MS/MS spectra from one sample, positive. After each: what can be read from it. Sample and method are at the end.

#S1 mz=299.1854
W [<5%]: [125.023 155.107 253.075 299.185 [precursor]]
M [5-25%]: [99.044 [C5H7O2+] 153.091 [C9H13O2+] 167.143 [C11H19O+] 181.086 [C10H13O3+] 209.154 [C13H21O2+ (C3H6O3 lost)] 237.149 [C14H21O3+ (C2H6O2 lost)] 243.123 [C12H19O5+ (C4H8 lost)] 281.175 [C16H25O4+ (H2O lost)]]
S [25-60%]: [169.050 [C8H9O4+]]
VS [>60%]: [225.112 [C12H17O4+ (C4H10O lost)]]
Result: The ion is C16H27O5+. Estimated probability 0.97. It comes off at 552 s.

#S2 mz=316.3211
W [<5%]: [86.096 130.123 [C7H16NO+] 130.159 298.251 298.309]
M [5-25%]: [100.112 [C6H14N+] 142.159 [C9H20N+] 168.175 [C11H22N+] 186.185 [C11H24NO+]]
VS [>60%]: [316.322 [precursor]]
Result: C19H42NO2+; most likely C19H41NO2 as [M+H]+. No structure assigned. Estimated probability 0.99. It comes off at 561 s.
Possible structures for C19H41NO2 [M+H]+ (probability): 41% 1-(dibutylamino)-3-octoxypropan-2-ol, CCCCCCCCOCC(O)CN(CCCC)CCCC | 59% other

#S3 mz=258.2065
W [<5%]: [79.054 93.070 [C7H9+] 97.065 109.101 111.080 124.112 131.086 135.117 191.143 198.185 [C12H24NO+ (C2H4O2 lost)]]
M [5-25%]: [81.070 [C6H9+] 83.086 [C6H11+] 95.086 [C7H11+] 97.101 [C7H13+] 107.086 [C8H11+] 121.101 [C9H13+] 163.148 [C12H19+ (C2H9NO3 lost)] 173.133 [C13H17+ (CH11NO3 lost)] 181.159 [C12H21O+ (C2H7NO2 lost)] 208.170 [C13H22NO+ (CH6O2 lost)]]
S [25-60%]: [180.175 [C12H22N+ (C2H6O3 lost)]]
VS [>60%]: [226.180 [C13H24NO2+ (CH4O lost)]]
Result: The ion is C14H28NO3+. Likely class: Fatty Acyls. Estimated probability 1.00. It comes off at 550 s.

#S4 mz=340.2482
W [<5%]: [119.086 [C9H11+] 121.065 133.101 [C10H13+] 137.096 163.112 175.112 193.122 269.190 [C19H25O+ (H9NO3 lost)]]
M [5-25%]: [93.070 [C7H9+] 107.085 [C8H11+] 109.101 [C8H13+] 113.096 [C7H13O+] 121.101 [C9H13+] 135.080 [C9H11O+] 135.117 [C10H15+] 161.096 [C11H13O+] 181.122 [C11H17O2+] 209.117 [C12H17O3+] 229.159 [C16H21O+]]
S [25-60%]: [287.201 [C19H27O2+ (2 H2O + NH3 lost)]]
VS [>60%]: [95.085 [C7H11+] 305.211 [C19H29O3+ (H2O + NH3 lost)]]
Result: The ion is C19H34NO4+. Estimated probability 1.00. It comes off at 569 s.

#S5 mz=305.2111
W [<5%]: [81.070 [C6H9+] 109.101 [C8H13+] 113.096 [C7H13O+] 123.080 [C8H11O+] 133.101 [C10H13+] 145.101 [C11H13+] 159.117 [C12H15+] 161.096 [C11H13O+] 175.112 [C12H15O+] 193.122 [C12H17O2+]]
M [5-25%]: [93.070 [C7H9+] 107.086 [C8H11+] 119.086 [C9H11+] 121.101 [C9H13+] 135.080 [C9H11O+] 157.101 [C12H13+] 229.159 [C16H21O+ (C3H8O2 lost)] 269.190 [C19H25O+ (2 H2O lost)] 269.303 287.201 [C19H27O2+ (H2O lost)]]
S [25-60%]: [305.210 [precursor]]
VS [>60%]: [95.086 [C7H11+]]
Result: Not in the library, but it fragments like Isopetasol (CC(C)=C1CC2(C)C(=CC1=O)CCC(O)C2C) offset by +70.0419 = +C4H6O. 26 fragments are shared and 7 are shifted. That gives C19H28O3 ([M+H]+). Treat the relationship as a lead only. Possibly an in-source product of S4. It comes off at 571 s.

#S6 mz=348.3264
W [<5%]: [81.070 [C6H9+] 85.065 [C5H9O+] 93.070 [C7H9+] 95.086 [C7H11+] 100.076 [C5H10NO+] 107.086 [C8H11+] 119.086 [C9H11+] 153.091 171.117 [C13H15+] 261.221 [C18H29O+ (C5H13N lost)] 271.169 313.181]
M [5-25%]: [85.101 [C6H13+] 88.076 [C4H10NO+] 135.080 [C9H11O+] 177.128 [C12H17O+] 222.149 240.269 [C16H34N+] 331.191]
S [25-60%]: [91.054 [C7H7+] 256.264 [C16H34NO+ (C7H8 lost)]]
VS [>60%]: [348.326 [precursor]]
Result: The ion is C23H42NO+. Likely class: Benzene and substituted derivatives. Estimated probability 1.00. It comes off at 554 s.

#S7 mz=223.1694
M [5-25%]: [85.065 [C5H9O+] 97.065 [C6H9O+] 99.081 [C6H11O+] 105.070 [C8H9+] 109.101 [C8H13+] 111.081 [C7H11O+] 119.086 [C9H11+] 121.101 [C9H13+] 123.081 [C8H11O+] 147.117 [C11H15+ (C3H8O2 lost)] 149.023 159.117 [C12H15+ (C2H8O2 lost)] 161.133 [C12H17+ (C2H6O2 lost)]]
S [25-60%]: [81.070 [C6H9+] 93.070 [C7H9+] 107.086 [C8H11+] 131.086 145.101 [C11H13+ (C3H10O2 lost)]]
VS [>60%]: [95.086 [C7H11+] 187.148 [C14H19+ (2 H2O lost)] 205.159 [C14H21O+ (H2O lost)] 223.169 [precursor]]
Result: Level 3: related to the [M+H-H2O]+ ion of 5-hydroxyculmorin, CC1(C)C(O)CCC2(C)C3C(O)CC2(C)C(O)C31, with -CH2 (-14.0157 Da). 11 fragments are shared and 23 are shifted. That gives C14H23O2+. It comes off at 559 s.

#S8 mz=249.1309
W [<5%]: [95.086 [C7H11+] 107.086 [C8H11+] 113.060 121.101 [C9H13+] 133.101 [C10H13+] 147.026 [C9H7S+] 147.117 [C11H15+] 163.058 [C10H11S+ (C5H10O lost)] 187.148 [C14H19+ (CH2OS lost)] 189.127 [C13H17O+ (C2H4S lost)] 189.164 [C14H21+ (COS lost)] 198.141 213.164 231.139]
M [5-25%]: [161.042 [C10H9S+ (C5H12O lost)] 161.096 [C11H13O+ (C4H8S lost)] 203.089 [C13H15S+ (C2H6O lost)] 231.120 [C15H19S+ (H2O lost)] 231.174]
S [25-60%]: [175.058 [C11H11S+ (C4H10O lost)] 189.073 [C12H13S+ (C3H8O lost)]]
VS [>60%]: [249.131 [precursor]]
Result: The ion is C15H21OS+. Estimated probability 0.91. It comes off at 554 s.

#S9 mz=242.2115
W [<5%]: [79.054 [C6H7+] 91.054 [C7H7+] 97.101 [C7H13+] 105.070 [C8H9+] 111.081 [C7H11O+] 121.101 [C9H13+] 149.133 [C11H17+ (C3H11NO2 lost)] 192.174 [C13H22N+ (CH6O2 lost)] 193.159 [C13H21O+ (CH7NO lost)]]
M [5-25%]: [81.070 [C6H9+] 83.086 [C6H11+] 93.070 [C7H9+] 107.086 [C8H11+] 109.101 [C8H13+] 119.086 [C9H11+] 133.101 [C10H13+] 147.117 [C11H15+ (C3H13NO2 lost)] 175.148 [C13H19+ (CH9NO2 lost)] 225.185 [C14H25O2+ (NH3 lost)]]
S [25-60%]: [95.086 [C7H11+] 210.185 [C13H24NO+ (CH4O lost)]]
VS [>60%]: [242.212 [precursor]]
Result: The ion is C14H28NO2+. Estimated probability 1.00. It comes off at 565 s.

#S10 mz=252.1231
W [<5%]: [178.050 [C9H8NO3+ (C4H10O lost)] 202.167]
VS [>60%]: [196.060 [C9H10NO4+ (C4H8 lost)] 224.092 [C11H14NO4+ (C2H4 lost)] 252.123 [precursor]]
Result: The ion is C13H18NO4+. Likely class: Pyridines and derivatives. Estimated probability 1.00. It comes off at 548 s.

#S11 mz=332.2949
W [<5%]: [163.112 174.186]
M [5-25%]: [159.117 [C12H15+]]
S [25-60%]: [114.128 [C7H16N+]]
VS [>60%]: [219.175 [C15H23O+] 332.295 [precursor]]
Result: The ion is C22H38NO+. Estimated probability 1.00. It comes off at 560 s.

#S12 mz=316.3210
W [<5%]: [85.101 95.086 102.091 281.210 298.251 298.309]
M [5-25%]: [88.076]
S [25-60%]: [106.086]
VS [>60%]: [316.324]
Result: No annotation. It comes off at 573 s.

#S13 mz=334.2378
M [5-25%]: [85.065 [C5H9O+] 95.049 [C6H7O+] 95.086 [C7H11+] 96.081 [C6H10N+] 107.086 [C8H11+] 109.101 [C8H13+] 121.101 [C9H13+] 139.075 [C8H11O2+] 145.101 [C11H13+] 152.107 [C9H14NO+] 155.107 [C9H15O2+] 156.102 [C8H14NO2+] 178.099 185.132 [C14H17+] 190.123 [C12H16NO+] 203.143 [C14H19O+] 220.178 221.154 [C14H21O2+] 316.231 317.176]
S [25-60%]: [114.091 [C6H12NO+]]
VS [>60%]: [208.133 [C12H18NO2+]]
Result: The ion is C20H32NO3+. Estimated probability 1.00. It comes off at 559 s.

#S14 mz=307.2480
M [5-25%]: [81.070 [C6H9+] 85.065 [C5H9O+] 96.089 97.101 [C7H13+] 105.070 [C8H9+] 107.086 [C8H11+] 109.065 [C7H9O+] 109.101 [C8H13+] 119.086 [C9H11+] 121.101 [C9H13+] 123.080 [C8H11O+] 135.081 [C9H11O+] 145.101 [C11H13+] 151.076 151.112 [C10H15O+] 271.171 289.219]
S [25-60%]: [95.086 [C7H11+] 289.180]
VS [>60%]: [115.112 [C7H15O+] 117.091 [C6H13O2+] 173.154 [C10H21O2+]]
Result: C16H35O5+; most likely C16H34O5 as [M+H]+. No structure assigned. Estimated probability 0.91. It comes off at 553 s.
Possible structures for C16H34O5 [M+H]+ (probability): 23% CCCCOCC(C)OCC(C)OCC(C)OCC(C)O | 7% 2-[2-[2-(2-butoxypropoxy)propoxy]propoxy]propan-1-ol, CCCCOC(C)COC(C)COC(C)COC(C)CO | 70% other

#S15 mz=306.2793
W [<5%]: [119.086 135.080 137.096 149.133]
S [25-60%]: [130.159 [C8H20N+] 306.279 [precursor]]
VS [>60%]: [177.127 [C12H17O+]]
Result: C20H36NO+; most likely C20H35NO as [M+H]+. No structure assigned. Likely class: Benzene and substituted derivatives. Estimated probability 0.78. It comes off at 556 s.
Possible structures for C20H35NO [M+H]+ (probability): 34% 2-tert-butyl-6-[(dibutylamino)methyl]-4-methylphenol, CCCCN(CCCC)Cc1cc(C)cc(C(C)(C)C)c1O | 4% 2-tert-butyl-4-[(dibutylamino)methyl]-6-methylphenol, CCCCN(CCCC)Cc1cc(C)c(O)c(C(C)(C)C)c1 | 62% other

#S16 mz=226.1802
M [5-25%]: [79.054 [C6H7+] 83.086 [C6H11+] 93.070 [C7H9+] 95.086 [C7H11+] 97.065 [C6H9O+] 97.101 [C7H13+] 107.086 [C8H11+] 111.081 [C7H11O+] 121.101 [C9H13+] 124.112 [C8H14N+] 131.086 [C10H11+ (C3H13NO2 lost)] 135.117 [C10H15+ (C3H9NO2 lost)] 138.128 [C9H16N+ (C4H8O2 lost)] 173.133 [C13H17+ (2 H2O + NH3 lost)] 181.159 [C12H21O+ (CH3NO lost)] 198.185 208.170 [C13H22NO+ (H2O lost)]]
S [25-60%]: [81.070 [C6H9+] 91.054 [C7H7+] 163.148 [C12H19+ (CH5NO2 lost)]]
VS [>60%]: [180.175 [C12H22N+ (CH2O2 lost)] 226.181 [precursor]]
Result: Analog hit: Brassylic acid | O=C(O)CCCCCCCCCCCC(=O)O | [M+H-H2O]+ | delta -0.9840 | +HN -O. (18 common, 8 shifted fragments) That gives C13H24NO2+. The scaffold is a hypothesis. It comes off at 552 s.

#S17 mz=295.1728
W [<5%]: [79.054 87.026 103.054 107.086 143.089]
M [5-25%]: [105.070 [C8H9+] 134.073 [C9H10O+•] 149.023 151.075 [C9H11O2+] 167.053 [C9H11OS+] 179.053 [C10H11OS+] 277.162 [C17H25OS+ (H2O lost)] 295.173 [precursor]]
S [25-60%]: [133.065 [C9H9O+] 165.037 [C9H9OS+]]
VS [>60%]: [135.080 [C9H11O+]]
Result: Best ion formula, uncertain: C17H27O2S+. Estimated probability 0.79. It comes off at 562 s.

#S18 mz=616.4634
W [<5%]: [97.065 101.096 291.218]
M [5-25%]: [99.081 [C6H11O+] 115.075 [C6H11O2+] 233.175 [C12H25O4+]]
S [25-60%]: [175.133 [C9H19O3+]]
VS [>60%]: [117.091 [C6H13O2+]]
Result: [M+NH4]+ of C30H62O11: PPG (10), CC(O)COC(C)COC(C)COC(C)COC(C)COC(C)COC(C)COC(C)COC(C)COC(C)CO, or an isomer much like it. Likely class: Organooxygen compounds. Estimated probability 0.95. It comes off at 553 s.
Possible structures for C30H62O11 [M+NH4]+ (probability): 48% PPG (10), CC(O)COC(C)COC(C)COC(C)COC(C)COC(C)COC(C)COC(C)COC(C)COC(C)CO | 10% CC(O)COC(C)COC(C)COC(C)COC(C)COCC(C)OCC(C)OCC(C)OCC(C)OCC(C)O | 42% other

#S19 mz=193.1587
M [5-25%]: [79.054 [C6H7+] 91.054 [C7H7+] 93.070 [C7H9+] 97.065 [C6H9O+ (C7H12 lost)] 105.070 [C8H9+ (C5H12O lost)] 107.086 [C8H11+ (C5H10O lost)] 111.080 [C7H11O+ (C6H10 lost)] 119.049 120.053 121.101 [C9H13+ (C4H8O lost)] 123.080 [C8H11O+ (C5H10 lost)] 135.117 [C10H15+ (C3H6O lost)] 137.096 [C9H13O+ (C4H8 lost)] 147.117 [C11H15+ (C2H6O lost)] 149.133 [C11H17+ (C2H4O lost)]]
S [25-60%]: [81.070 [C6H9+] 95.086 [C7H11+ (C6H10O lost)] 109.101 [C8H13+ (C5H8O lost)] 119.086 [C9H11+ (C4H10O lost)] 133.101 [C10H13+ (C3H8O lost)]]
VS [>60%]: [175.148 [C13H19+ (H2O lost)] 193.159 [precursor]]
Result: The ion is C13H21O+. Possibly formed in the source. Estimated probability 1.00. It comes off at 565 s.

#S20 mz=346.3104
W [<5%]: [84.081 [C5H10N+] 85.065 [C5H9O+] 85.101 [C6H13+] 109.101 114.128 [C7H16N+] 127.112 136.112 [C9H14N+] 155.143 [C10H19O+] 240.269 328.300]
M [5-25%]: [81.070 [C6H9+] 95.086 [C7H11+] 105.070 [C8H9+] 133.065 [C9H9O+] 151.075 233.190 [C16H25O+] 254.248 [C16H32NO+ (C7H8 lost)] 311.168]
S [25-60%]: [91.054 [C7H7+] 135.080 [C9H11O+]]
VS [>60%]: [211.206 [C14H27O+] 346.311 [precursor]]
Result: Best ion formula, uncertain: C23H40NO+. Estimated probability 0.75. It comes off at 573 s.

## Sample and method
Source given for the study: environmental samples
Instrument: Q Exactive
Study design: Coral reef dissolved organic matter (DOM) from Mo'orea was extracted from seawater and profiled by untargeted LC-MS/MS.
Setting: coral reef, Mo'orea
Material: seawater DOM (PPL extract)
Method: Q Exactive LC-MS/MS, PPL extract
Data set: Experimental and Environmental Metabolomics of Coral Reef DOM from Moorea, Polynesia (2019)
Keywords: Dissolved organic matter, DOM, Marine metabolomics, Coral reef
